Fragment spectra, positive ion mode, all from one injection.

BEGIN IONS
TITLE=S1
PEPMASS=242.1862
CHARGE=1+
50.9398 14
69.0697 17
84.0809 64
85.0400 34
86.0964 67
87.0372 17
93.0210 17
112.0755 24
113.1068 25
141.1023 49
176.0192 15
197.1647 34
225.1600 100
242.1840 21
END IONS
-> The ion is C12H24N3O2+. Confidence 0.98. Retention 0.2 min. Energy setting: 50.
Assigned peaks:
- 69.0697 = C5H9+ (C7H15N3O2 lost)
- 84.0809 = C5H10N+ (C7H14N2O2 lost)
- 85.0400 = C3H5N2O+ (C9H19NO lost)
- 86.0964 = C5H12N+ (C7H12N2O2 lost)
- 93.0210 = C5H3NO+•
- 112.0755 = C6H10NO+ (C6H14N2O lost)
- 113.1068 = C6H13N2+ (C6H11NO2 lost)
- 141.1023 = C7H13N2O+ (C5H11NO lost)
- 197.1647 = C11H21N2O+ (CH3NO lost)
- 225.1600 = C12H21N2O2+ (NH3 lost)
- 242.1840 = precursor

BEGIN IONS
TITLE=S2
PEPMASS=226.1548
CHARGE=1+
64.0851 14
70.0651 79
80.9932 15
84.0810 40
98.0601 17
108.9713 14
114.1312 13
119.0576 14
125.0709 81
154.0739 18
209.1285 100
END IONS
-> C11H20N3O2+; most likely C11H19N3O2 as [M+H]+. No structure assigned. Class: Carboxylic acids and derivatives. Confidence 0.80. Retention 0.1 min. Energy setting: 50.
Assigned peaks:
- 70.0651 = C4H8N+ (C7H12N2O2 lost)
- 84.0810 = C5H10N+ (C6H10N2O2 lost)
- 98.0601 = C5H8NO+ (C6H12N2O lost)
- 125.0709 = C6H9N2O+ (C5H11NO lost)
- 154.0739 = C7H10N2O2+•
- 209.1285 = C11H17N2O2+ (NH3 lost)
Ranked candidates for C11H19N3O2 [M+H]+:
- NCCCCC1NC(=O)C2CCCN2C1=O, p=0.30
- other, p=0.70

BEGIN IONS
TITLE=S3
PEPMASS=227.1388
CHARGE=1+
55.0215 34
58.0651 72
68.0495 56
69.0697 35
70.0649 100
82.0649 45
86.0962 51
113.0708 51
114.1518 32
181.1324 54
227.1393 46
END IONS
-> C11H19N2O3+; most likely C11H18N2O3 as [M+H]+. No structure assigned. Class: Carboxylic acids and derivatives. Confidence 0.92. Retention 0.1 min. Energy setting: 50.
Assigned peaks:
- 58.0651 = C3H8N+ (C8H11NO3 lost)
- 68.0495 = C4H6N+ (C7H13NO3 lost)
- 69.0697 = C5H9+ (C6H10N2O3 lost)
- 70.0649 = C4H8N+ (C7H11NO3 lost)
- 82.0649 = C5H8N+ (C6H11NO3 lost)
- 86.0962 = C5H12N+ (C6H7NO3 lost)
- 113.0708 = C5H9N2O+ (C6H10O2 lost)
- 181.1324 = C10H17N2O+ (CH2O2 lost)
- 227.1393 = precursor
Ranked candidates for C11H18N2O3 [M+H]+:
- cyclo(L-Leu-L-4-Hyp), CC(C)CC1NC(=O)C2CC(O)CN2C1=O, p=0.12
- CC(C)CC1NC(=O)C2C(O)CCN2C1=O, p=0.10
- CCC(C)C1NC(=O)C2C(O)CCN2C1=O, p=0.07
- CCC(C)C1NC(=O)C2CCC(O)N2C1=O, p=0.04
- Staphyloamide A, CCC(C)C1NC(=O)C2(O)CCCN2C1=O, p=0.04
- other, p=0.63

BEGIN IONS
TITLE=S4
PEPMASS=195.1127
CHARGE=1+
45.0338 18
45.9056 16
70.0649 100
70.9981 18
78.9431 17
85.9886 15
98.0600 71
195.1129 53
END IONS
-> The ion is C10H15N2O2+. Confidence 0.93. Retention 0.3 min. Energy setting: 50.
Assigned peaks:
- 45.0338 = C2H5O+ (C8H10N2O lost)
- 70.0649 = C4H8N+ (C6H7NO2 lost)
- 98.0600 = C5H8NO+ (C5H7NO lost)
- 195.1129 = precursor

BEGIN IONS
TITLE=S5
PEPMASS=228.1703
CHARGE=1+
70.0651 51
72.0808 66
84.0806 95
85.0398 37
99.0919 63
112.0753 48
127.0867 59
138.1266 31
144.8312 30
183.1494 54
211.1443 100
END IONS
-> The ion is C11H22N3O2+. Confidence 0.97. Retention 0.5 min. Energy setting: 50.
Assigned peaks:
- 70.0651 = C4H8N+ (C7H14N2O2 lost)
- 72.0808 = C4H10N+ (C7H12N2O2 lost)
- 84.0806 = C5H10N+ (C6H12N2O2 lost)
- 85.0398 = C3H5N2O+ (C8H17NO lost)
- 99.0919 = C5H11N2+ (C6H11NO2 lost)
- 112.0753 = C6H10NO+ (C5H12N2O lost)
- 127.0867 = C6H11N2O+ (C5H11NO lost)
- 183.1494 = C10H19N2O+ (CH3NO lost)
- 211.1443 = C11H19N2O2+ (NH3 lost)

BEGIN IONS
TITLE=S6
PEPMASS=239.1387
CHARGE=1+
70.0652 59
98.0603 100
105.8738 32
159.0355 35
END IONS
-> The ion is C12H19N2O3+. Confidence 0.97. Retention 0.2 min. Energy setting: 50.
Assigned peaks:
- 70.0652 = C4H8N+ (C8H11NO3 lost)
- 98.0603 = C5H8NO+ (C7H11NO2 lost)

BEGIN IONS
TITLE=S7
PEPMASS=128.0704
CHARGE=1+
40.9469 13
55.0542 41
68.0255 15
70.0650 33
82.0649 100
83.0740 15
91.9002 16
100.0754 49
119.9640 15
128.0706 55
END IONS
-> The ion is C6H10NO2+. Confidence 1.00. Retention 0.6 min. Energy setting: 50.
Assigned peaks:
- 55.0542 = C4H7+ (C2H3NO2 lost)
- 70.0650 = C4H8N+ (C2H2O2 lost)
- 82.0649 = C5H8N+ (CH2O2 lost)
- 100.0754 = C5H10NO+ (CO lost)
- 128.0706 = precursor
Ranked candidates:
- O=C(O)C1=NCCCC1 as [M+H]+, p=0.30
- Isoguvacine, O=C(O)C1=CCNCC1 as [M+H]+, p=0.07
- O=C(O)C1CCC(O)CN1 as [M+H-H2O]+, p=0.04
- 4-Methylene-proline, C=C1CNC(C(=O)O)C1 as [M+H]+, p=0.04
- other, p=0.55

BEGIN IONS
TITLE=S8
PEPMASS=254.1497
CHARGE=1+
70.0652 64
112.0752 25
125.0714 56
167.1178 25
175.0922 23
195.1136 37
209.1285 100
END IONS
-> The ion is C12H20N3O3+. Confidence 0.92. Retention 0.3 min. Energy setting: 50.
Assigned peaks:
- 70.0652 = C4H8N+ (C8H12N2O3 lost)
- 112.0752 = C6H10NO+ (C6H10N2O2 lost)
- 125.0714 = C6H9N2O+ (C6H11NO2 lost)
- 167.1178 = C9H15N2O+ (C3H5NO2 lost)
- 209.1285 = C11H17N2O2+ (CH3NO lost)

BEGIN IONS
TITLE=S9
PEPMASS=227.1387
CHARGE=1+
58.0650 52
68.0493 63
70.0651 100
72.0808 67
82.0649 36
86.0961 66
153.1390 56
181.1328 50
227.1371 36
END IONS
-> C11H19N2O3+; most likely C11H18N2O3 as [M+H]+. No structure assigned. Class: Carboxylic acids and derivatives. Confidence 0.98. Retention 0.5 min. Energy setting: 50.
Assigned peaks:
- 58.0650 = C3H8N+ (C8H11NO3 lost)
- 68.0493 = C4H6N+ (C7H13NO3 lost)
- 70.0651 = C4H8N+ (C7H11NO3 lost)
- 72.0808 = C4H10N+ (C7H9NO3 lost)
- 82.0649 = C5H8N+ (C6H11NO3 lost)
- 86.0961 = C5H12N+ (C6H7NO3 lost)
- 153.1390 = C9H17N2+ (C2H2O3 lost)
- 181.1328 = C10H17N2O+ (CH2O2 lost)
- 227.1371 = precursor
Ranked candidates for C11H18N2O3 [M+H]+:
- cyclo(L-Leu-L-4-Hyp), CC(C)CC1NC(=O)C2CC(O)CN2C1=O, p=0.12
- CC(C)CC1NC(=O)C2C(O)CCN2C1=O, p=0.10
- CCC(C)C1NC(=O)C2C(O)CCN2C1=O, p=0.07
- CCC(C)C1NC(=O)C2CCC(O)N2C1=O, p=0.04
- Staphyloamide A, CCC(C)C1NC(=O)C2(O)CCCN2C1=O, p=0.04
- other, p=0.63

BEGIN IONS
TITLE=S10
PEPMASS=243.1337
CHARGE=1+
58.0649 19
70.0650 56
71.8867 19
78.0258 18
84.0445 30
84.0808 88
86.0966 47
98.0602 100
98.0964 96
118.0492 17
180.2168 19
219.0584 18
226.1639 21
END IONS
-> The ion is C11H19N2O4+. Confidence 0.99. Retention 0.2 min. Energy setting: 50.
Assigned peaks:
- 58.0649 = C3H8N+ (C8H11NO4 lost)
- 70.0650 = C4H8N+ (C7H11NO4 lost)
- 84.0445 = C4H6NO+ (C7H13NO3 lost)
- 84.0808 = C5H10N+ (C6H9NO4 lost)
- 86.0966 = C5H12N+ (C6H7NO4 lost)
- 98.0602 = C5H8NO+ (C6H11NO3 lost)
- 98.0964 = C6H12N+ (C5H7NO4 lost)
- 118.0492 = C4H8NO3+ (C7H11NO lost)

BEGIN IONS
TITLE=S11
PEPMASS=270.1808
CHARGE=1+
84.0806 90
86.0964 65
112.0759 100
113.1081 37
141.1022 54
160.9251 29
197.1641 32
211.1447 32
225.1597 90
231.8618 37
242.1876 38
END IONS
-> The ion is C13H24N3O3+. Class: Carboxylic acids and derivatives. Confidence 0.94. Retention 0.5 min. Energy setting: 50.
Assigned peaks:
- 84.0806 = C5H10N+ (C8H14N2O3 lost)
- 86.0964 = C5H12N+ (C8H12N2O3 lost)
- 112.0759 = C6H10NO+ (C7H14N2O2 lost)
- 113.1081 = C6H13N2+ (C7H11NO3 lost)
- 141.1022 = C7H13N2O+ (C6H11NO2 lost)
- 197.1641 = C11H21N2O+ (C2H3NO2 lost)
- 211.1447 = C11H19N2O2+ (C2H5NO lost)
- 225.1597 = C12H21N2O2+ (CH3NO lost)

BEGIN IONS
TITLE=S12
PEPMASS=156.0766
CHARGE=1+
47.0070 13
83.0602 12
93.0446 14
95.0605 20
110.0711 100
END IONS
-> C6H10N3O2+; most likely C6H9N3O2 as [M+H]+. No structure assigned. Class: Carboxylic acids and derivatives. Confidence 1.00. Retention 0.2 min. Energy setting: 50.
Assigned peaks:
- 83.0602 = C4H7N2+ (C2H3NO2 lost)
- 93.0446 = C5H5N2+ (CH5NO2 lost)
- 95.0605 = C5H7N2+ (CH3NO2 lost)
- 110.0711 = C5H8N3+ (CH2O2 lost)
Ranked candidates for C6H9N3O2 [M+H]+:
- histidine, NC(Cc1c[nH]cn1)C(=O)O, p=0.32
- other, p=0.68

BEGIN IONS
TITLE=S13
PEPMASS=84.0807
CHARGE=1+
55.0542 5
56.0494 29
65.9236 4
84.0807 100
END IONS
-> The ion is C5H10N+. Confidence 1.00. Retention 0.2 min. Energy setting: 50.
Assigned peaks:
- 55.0542 = C4H7+ (CH3N lost)
- 56.0494 = C3H6N+ (C2H4 lost)
- 84.0807 = precursor
Ranked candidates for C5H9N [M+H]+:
- Pentanenitrile, CCCCC#N, p=0.16
- 2-Methylbutyronitrile, CCC(C)C#N, p=0.05
- other, p=0.79

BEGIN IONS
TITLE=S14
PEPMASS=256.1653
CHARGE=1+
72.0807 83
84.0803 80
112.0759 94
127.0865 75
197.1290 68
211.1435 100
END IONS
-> The ion is C12H22N3O3+. Class: Carboxylic acids and derivatives. Confidence 0.99. Retention 0.6 min. Energy setting: 50.
Assigned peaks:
- 72.0807 = C4H10N+ (C8H12N2O3 lost)
- 84.0803 = C5H10N+ (C7H12N2O3 lost)
- 112.0759 = C6H10NO+ (C6H12N2O2 lost)
- 127.0865 = C6H11N2O+ (C6H11NO2 lost)
- 197.1290 = C10H17N2O2+ (C2H5NO lost)
- 211.1435 = C11H19N2O2+ (CH3NO lost)

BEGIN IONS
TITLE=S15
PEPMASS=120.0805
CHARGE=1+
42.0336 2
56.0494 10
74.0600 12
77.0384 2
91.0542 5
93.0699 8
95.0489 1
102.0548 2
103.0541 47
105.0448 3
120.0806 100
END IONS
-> The ion is C8H10N+. Possibly formed in the source. Confidence 1.00. Retention 0.5 min. Energy setting: 50.
Assigned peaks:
- 42.0336 = C2H4N+ (C6H6 lost)
- 56.0494 = C3H6N+ (C5H4 lost)
- 91.0542 = C7H7+ (CH3N lost)
- 93.0699 = C7H9+ (HCN lost)
- 103.0541 = C8H7+ (NH3 lost)
- 120.0806 = precursor

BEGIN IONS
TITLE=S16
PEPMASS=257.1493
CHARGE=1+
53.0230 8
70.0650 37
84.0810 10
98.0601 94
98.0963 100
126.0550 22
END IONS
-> The ion is C12H21N2O4+. Class: Carboxylic acids and derivatives. Confidence 0.90. Retention 0.4 min. Energy setting: 50.
Assigned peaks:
- 70.0650 = C4H8N+ (C8H13NO4 lost)
- 84.0810 = C5H10N+ (C7H11NO4 lost)
- 98.0601 = C5H8NO+ (C7H13NO3 lost)
- 98.0963 = C6H12N+ (C6H9NO4 lost)
- 126.0550 = C6H8NO2+ (C6H13NO2 lost)
Ranked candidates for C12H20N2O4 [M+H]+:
- CCC(C)C(NC(=O)C1CCCN1C=O)C(=O)O (in silico), p=0.06
- CC(C)CC(NC(=O)C1CCCN1C=O)C(=O)O (in silico), p=0.04
- other, p=0.90

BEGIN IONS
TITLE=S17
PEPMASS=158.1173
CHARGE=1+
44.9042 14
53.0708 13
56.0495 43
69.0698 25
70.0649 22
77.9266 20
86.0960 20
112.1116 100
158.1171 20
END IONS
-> C8H16NO2+; most likely C8H15NO2 as [M+H]+. No structure assigned. Class: Carboxylic acids and derivatives. Confidence 0.83. Retention 0.5 min. Energy setting: 50.
Assigned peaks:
- 56.0495 = C3H6N+ (C5H10O2 lost)
- 69.0698 = C5H9+ (C3H7NO2 lost)
- 70.0649 = C4H8N+ (C4H8O2 lost)
- 86.0960 = C5H12N+ (C3H4O2 lost)
- 112.1116 = C7H14N+ (CH2O2 lost)
- 158.1171 = precursor
Ranked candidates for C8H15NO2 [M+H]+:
- 2-(ethenylamino)-4-methylpentanoic acid, C=CNC(CC(C)C)C(=O)O, p=0.15
- 2-methyl-4-(2-methylpropyl)-1,3-oxazolidin-5-one, CC(C)CC1NC(C)OC1=O, p=0.09
- 2-(pentylideneamino)propanoic acid, CCCCC=NC(C)C(=O)O, p=0.06
- C=CNC(C(=O)O)C(C)CC (in silico), p=0.05
- other, p=0.65

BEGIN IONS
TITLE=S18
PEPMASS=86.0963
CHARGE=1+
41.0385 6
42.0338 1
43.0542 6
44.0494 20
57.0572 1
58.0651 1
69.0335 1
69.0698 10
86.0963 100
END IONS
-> The ion is C5H12N+. Possibly formed in the source. Confidence 1.00. Retention 0.3 min. Energy setting: 50.
Assigned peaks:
- 41.0385 = C3H5+ (C2H7N lost)
- 42.0338 = C2H4N+ (C3H8 lost)
- 43.0542 = C3H7+ (C2H5N lost)
- 44.0494 = C2H6N+ (C3H6 lost)
- 58.0651 = C3H8N+ (C2H4 lost)
- 69.0698 = C5H9+ (NH3 lost)
- 86.0963 = precursor

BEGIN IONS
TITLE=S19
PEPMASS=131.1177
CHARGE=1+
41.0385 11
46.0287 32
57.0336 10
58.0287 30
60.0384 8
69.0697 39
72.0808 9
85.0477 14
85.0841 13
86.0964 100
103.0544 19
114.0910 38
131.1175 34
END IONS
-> C6H15N2O+; most likely C6H14N2O as [M+H]+. No structure assigned. Class: Carboxylic acids and derivatives. Confidence 0.97. Retention 0.3 min. Energy setting: 50.
Assigned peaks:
- 41.0385 = C3H5+ (C3H10N2O lost)
- 46.0287 = CH4NO+ (C5H11N lost)
- 57.0336 = C3H5O+ (C3H10N2 lost)
- 58.0287 = C2H4NO+ (C4H11N lost)
- 69.0697 = C5H9+ (CH6N2O lost)
- 72.0808 = C4H10N+ (C2H5NO lost)
- 86.0964 = C5H12N+ (CH3NO lost)
- 114.0910 = C6H12NO+ (NH3 lost)
- 131.1175 = precursor
Ranked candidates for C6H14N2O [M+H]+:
- N-(5-aminopentyl)formamide, NCCCCCNC=O, p=0.45
- other, p=0.55

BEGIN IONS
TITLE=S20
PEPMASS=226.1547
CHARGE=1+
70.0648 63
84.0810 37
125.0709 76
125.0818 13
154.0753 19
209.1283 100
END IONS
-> The ion is C11H20N3O2+. Class: Carboxylic acids and derivatives. Confidence 0.99. Retention 0.6 min. Energy setting: 50.
Assigned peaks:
- 70.0648 = C4H8N+ (C7H12N2O2 lost)
- 84.0810 = C5H10N+ (C6H10N2O2 lost)
- 125.0709 = C6H9N2O+ (C5H11NO lost)
- 209.1283 = C11H17N2O2+ (NH3 lost)

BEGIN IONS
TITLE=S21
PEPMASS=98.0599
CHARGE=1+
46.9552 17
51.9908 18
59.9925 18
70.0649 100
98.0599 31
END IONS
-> The ion is C5H8NO+. Confidence 1.00. Retention 0.3 min. Energy setting: 50.
Assigned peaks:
- 70.0649 = C4H8N+ (CO lost)
- 98.0599 = precursor
Ranked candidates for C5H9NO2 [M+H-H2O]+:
- Proline, O=C(O)C1CCCN1, p=0.14
- other, p=0.86

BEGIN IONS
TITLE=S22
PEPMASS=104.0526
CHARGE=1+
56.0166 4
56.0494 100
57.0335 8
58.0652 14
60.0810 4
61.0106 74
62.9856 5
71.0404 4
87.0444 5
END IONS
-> The ion is C4H10NS+. Possibly formed in the source. Confidence 1.00. Retention 0.6 min. Energy setting: 50.
Assigned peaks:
- 56.0494 = C3H6N+ (CH4S lost)
- 58.0652 = C3H8N+ (CH2S lost)
- 60.0810 = C3H10N+ (CS lost)
- 61.0106 = C2H5S+ (C2H5N lost)

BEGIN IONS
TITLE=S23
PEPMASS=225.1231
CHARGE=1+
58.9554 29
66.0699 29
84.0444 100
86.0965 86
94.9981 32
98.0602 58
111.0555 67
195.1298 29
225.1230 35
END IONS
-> The ion is C11H17N2O3+. Confidence 0.99. Retention 0.3 min. Energy setting: 50.
Assigned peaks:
- 84.0444 = C4H6NO+ (C7H11NO2 lost)
- 86.0965 = C5H12N+ (C6H5NO3 lost)
- 98.0602 = C5H8NO+ (C6H9NO2 lost)
- 111.0555 = C5H7N2O+ (C6H10O2 lost)
- 225.1230 = precursor

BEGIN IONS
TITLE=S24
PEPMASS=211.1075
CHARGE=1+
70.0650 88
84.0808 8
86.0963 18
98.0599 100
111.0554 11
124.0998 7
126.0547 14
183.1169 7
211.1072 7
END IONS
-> The ion is C10H15N2O3+. Confidence 0.99. Retention 0.6 min. Energy setting: 50.
Assigned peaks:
- 70.0650 = C4H8N+ (C6H7NO3 lost)
- 84.0808 = C5H10N+ (C5H5NO3 lost)
- 86.0963 = C5H12N+ (C5H3NO3 lost)
- 98.0599 = C5H8NO+ (C5H7NO2 lost)
- 111.0554 = C5H7N2O+ (C5H8O2 lost)
- 126.0547 = C6H8NO2+ (C4H7NO lost)
- 211.1072 = precursor
Ranked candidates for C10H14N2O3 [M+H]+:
- Cyclic-Pro-hyp, O=C1C2CC(O)CN2C(=O)C2CCCN12, p=0.11
- other, p=0.89

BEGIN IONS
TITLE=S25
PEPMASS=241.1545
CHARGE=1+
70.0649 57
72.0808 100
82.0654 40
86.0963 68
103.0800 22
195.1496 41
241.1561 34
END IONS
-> The ion is C12H21N2O3+. Class: Carboxylic acids and derivatives. Confidence 1.00. Retention 0.2 min. Energy setting: 50.
Assigned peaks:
- 70.0649 = C4H8N+ (C8H13NO3 lost)
- 72.0808 = C4H10N+ (C8H11NO3 lost)
- 82.0654 = C5H8N+ (C7H13NO3 lost)
- 86.0963 = C5H12N+ (C7H9NO3 lost)
- 195.1496 = C11H19N2O+ (CH2O2 lost)
- 241.1561 = precursor

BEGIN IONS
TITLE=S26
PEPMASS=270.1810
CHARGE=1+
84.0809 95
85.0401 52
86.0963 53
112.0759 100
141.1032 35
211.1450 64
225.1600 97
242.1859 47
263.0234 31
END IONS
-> The ion is C13H24N3O3+. Confidence 0.94. Retention 0.2 min. Energy setting: 50.
Assigned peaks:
- 84.0809 = C5H10N+ (C8H14N2O3 lost)
- 85.0401 = C3H5N2O+ (C10H19NO2 lost)
- 86.0963 = C5H12N+ (C8H12N2O3 lost)
- 112.0759 = C6H10NO+ (C7H14N2O2 lost)
- 225.1600 = C12H21N2O2+ (CH3NO lost)
- 242.1859 = C12H24N3O2+ (CO lost)

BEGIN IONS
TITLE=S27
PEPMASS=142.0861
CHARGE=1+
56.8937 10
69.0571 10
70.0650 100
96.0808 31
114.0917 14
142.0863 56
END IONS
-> The ion is C7H12NO2+. Confidence 1.00. Retention 0.3 min. Energy setting: 50.
Assigned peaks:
- 70.0650 = C4H8N+ (C3H4O2 lost)
- 96.0808 = C6H10N+ (CH2O2 lost)
- 114.0917 = C6H12NO+ (CO lost)
- 142.0863 = precursor
Ranked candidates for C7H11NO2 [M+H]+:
- CC1OC(=O)C2CCCN12, p=0.14
- other, p=0.86

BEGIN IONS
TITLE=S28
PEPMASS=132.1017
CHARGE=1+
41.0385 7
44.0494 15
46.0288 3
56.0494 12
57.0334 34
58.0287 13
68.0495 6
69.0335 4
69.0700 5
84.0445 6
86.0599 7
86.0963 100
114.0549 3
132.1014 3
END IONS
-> The ion is C6H14NO2+. Class: Carboxylic acids and derivatives. Confidence 1.00. Retention 0.3 min. Energy setting: 50.
Assigned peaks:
- 41.0385 = C3H5+ (C3H9NO2 lost)
- 44.0494 = C2H6N+ (C4H8O2 lost)
- 56.0494 = C3H6N+ (C3H8O2 lost)
- 57.0334 = C3H5O+ (C3H9NO lost)
- 58.0287 = C2H4NO+ (C4H10O lost)
- 68.0495 = C4H6N+ (C2H8O2 lost)
- 69.0700 = C5H9+ (CH5NO2 lost)
- 84.0445 = C4H6NO+ (C2H8O lost)
- 86.0599 = C4H8NO+ (C2H6O lost)
- 86.0963 = C5H12N+ (CH2O2 lost)
- 132.1014 = precursor

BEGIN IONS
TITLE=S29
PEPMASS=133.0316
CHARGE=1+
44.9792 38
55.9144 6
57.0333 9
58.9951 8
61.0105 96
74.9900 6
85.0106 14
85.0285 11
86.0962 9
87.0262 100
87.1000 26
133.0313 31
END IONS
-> The ion is C5H9O2S+. Confidence 1.00. Retention 0.2 min. Energy setting: 50.
Assigned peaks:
- 44.9792 = CHS+ (C4H8O2 lost)
- 57.0333 = C3H5O+ (C2H4OS lost)
- 58.9951 = C2H3S+ (C3H6O2 lost)
- 61.0105 = C2H5S+ (C3H4O2 lost)
- 74.9900 = C2H3OS+ (C3H6O lost)
- 85.0106 = C4H5S+ (CH4O2 lost)
- 85.0285 = C4H5O2+ (CH4S lost)
- 87.0262 = C4H7S+ (CH2O2 lost)
- 133.0313 = precursor

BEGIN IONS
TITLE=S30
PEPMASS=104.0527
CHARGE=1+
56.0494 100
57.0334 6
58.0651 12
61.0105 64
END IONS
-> C4H10NS+; most likely C4H9NS as [M+H]+. No structure assigned. Confidence 0.94. Retention 0.2 min. Energy setting: 50.
Assigned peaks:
- 56.0494 = C3H6N+ (CH4S lost)
- 58.0651 = C3H8N+ (CH2S lost)
- 61.0105 = C2H5S+ (C2H5N lost)
Ranked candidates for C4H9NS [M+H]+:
- CSCCC=N (in silico), p=0.17
- 1-(methylsulfanylmethyl)aziridine, CSCN1CC1, p=0.10
- N-(methylsulfanylmethyl)ethenamine, C=CNCSC, p=0.05
- other, p=0.68

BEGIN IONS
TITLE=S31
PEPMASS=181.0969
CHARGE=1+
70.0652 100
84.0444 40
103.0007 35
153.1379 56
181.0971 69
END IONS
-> The ion is C9H13N2O2+. Confidence 0.97. Retention 0.5 min. Energy setting: 50.
Assigned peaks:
- 70.0652 = C4H8N+ (C5H5NO2 lost)
- 84.0444 = C4H6NO+ (C5H7NO lost)
- 181.0971 = precursor

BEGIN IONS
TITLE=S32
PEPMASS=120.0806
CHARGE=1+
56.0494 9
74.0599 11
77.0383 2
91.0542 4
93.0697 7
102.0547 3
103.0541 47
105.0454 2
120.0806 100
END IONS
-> The ion is C8H10N+. Possibly formed in the source. Confidence 1.00. Retention 0.1 min. Energy setting: 50.
Assigned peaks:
- 56.0494 = C3H6N+ (C5H4 lost)
- 91.0542 = C7H7+ (CH3N lost)
- 93.0697 = C7H9+ (HCN lost)
- 103.0541 = C8H7+ (NH3 lost)
- 120.0806 = precursor

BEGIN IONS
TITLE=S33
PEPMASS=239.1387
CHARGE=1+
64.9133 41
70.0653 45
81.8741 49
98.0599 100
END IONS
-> The ion is C12H19N2O3+. Confidence 0.98. Retention 0.6 min. Energy setting: 50.
Assigned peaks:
- 70.0653 = C4H8N+ (C8H11NO3 lost)
- 98.0599 = C5H8NO+ (C7H11NO2 lost)

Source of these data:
Source: Escherichia coli
Acquired on: Thermo Orbitrap Exploris 240
Strain: clinical isolate
Material: culture supernatant
Dose: 4x MIC
Time: 2 h
Title: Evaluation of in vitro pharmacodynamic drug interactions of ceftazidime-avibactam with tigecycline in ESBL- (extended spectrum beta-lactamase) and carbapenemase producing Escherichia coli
